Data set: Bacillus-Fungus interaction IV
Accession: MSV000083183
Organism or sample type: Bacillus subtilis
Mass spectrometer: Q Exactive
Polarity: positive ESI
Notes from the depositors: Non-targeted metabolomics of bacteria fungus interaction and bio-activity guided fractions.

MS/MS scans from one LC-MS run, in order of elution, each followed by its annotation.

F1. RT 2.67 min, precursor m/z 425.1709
LARGE, above 30% of base peak: [117.0699 [C9H9+],118.0652 [C8H8N+],156.0810 [C11H10N+],158.0965 [C11H12N+],188.0706 [C11H10NO2+],202.0863 [C12H12NO2+],203.0703 [C12H11O3+]]
MEDIUM, 10-30%: [141.0698 [C11H9+],160.0758 [C10H10NO+],164.0706 [C9H10NO2+],174.0914 [C11H12NO+],185.0598 [C12H9O2+],206.0812 [C11H12NO3+]]
SMALL, below 10%: [91.0543 [C7H7+],120.0810 [C8H10N+],146.0601 [C9H8NO+],184.0758 [C12H10NO+],407.1612 [C23H23N2O5+ loss of H2O]]
Best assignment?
Ion formula C23H25N2O6+; adduct and structure open. Likely class: Carboxylic acids and derivatives.

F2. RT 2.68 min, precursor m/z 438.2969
LARGE, above 30% of base peak: [250.1804 [C15H24NO2+],438.2970 [C23H40N3O5+ precursor]]
MEDIUM, 10-30%: [222.1491 [C13H20NO2+]]
SMALL, below 10%: [420.2859 [C23H38N3O4+ loss of H2O]]
What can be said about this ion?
Ion formula C23H40N3O5+; adduct and structure open.

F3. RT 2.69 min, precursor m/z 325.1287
LARGE, above 30% of base peak: [217.0498,259.0967 [C15H15O4+ loss of CH6O3]]
MEDIUM, 10-30%: [289.1070 [C16H17O5+ loss of 2 H2O]]
SMALL, below 10%: [81.0337 [C5H5O+],139.0755 [C8H11O2+],151.0390 [C8H7O3+],193.0860 [C11H13O3+]]
What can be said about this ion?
Ion formula C16H21O7+; adduct and structure open.

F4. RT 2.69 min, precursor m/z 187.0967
LARGE, above 30% of base peak: [99.0441 [C5H7O2+ loss of C4H8O2],141.0911 [C8H13O2+ loss of CH2O2],169.0860 [C9H13O3+ loss of H2O]]
MEDIUM, 10-30%: [81.0701 [C6H9+],89.0598 [C4H9O2+ loss of C5H6O2]]
SMALL, below 10%: [84.9597,95.0129 [C5H3O2+ loss of C4H12O2],99.0806 [C6H11O+ loss of C3H4O3],109.0649 [C7H9O+ loss of C2H6O3],117.0547 [C5H9O3+ loss of C4H6O],163.9403]
What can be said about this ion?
C9H15O4+; most likely C9H14O4 as [M+H]+. No structure assigned.
Ranked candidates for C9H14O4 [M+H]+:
  COC1=C(C)C(O)(C(C)C)OC1=O (in silico), p=8%
  COC1=C(C)C(=O)OC1(O)C(C)C (in silico), p=7%
  something else, p=85%

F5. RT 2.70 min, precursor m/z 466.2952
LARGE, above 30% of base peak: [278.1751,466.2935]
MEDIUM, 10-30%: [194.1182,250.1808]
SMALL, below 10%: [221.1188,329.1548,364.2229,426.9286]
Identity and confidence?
No confident match or formula.
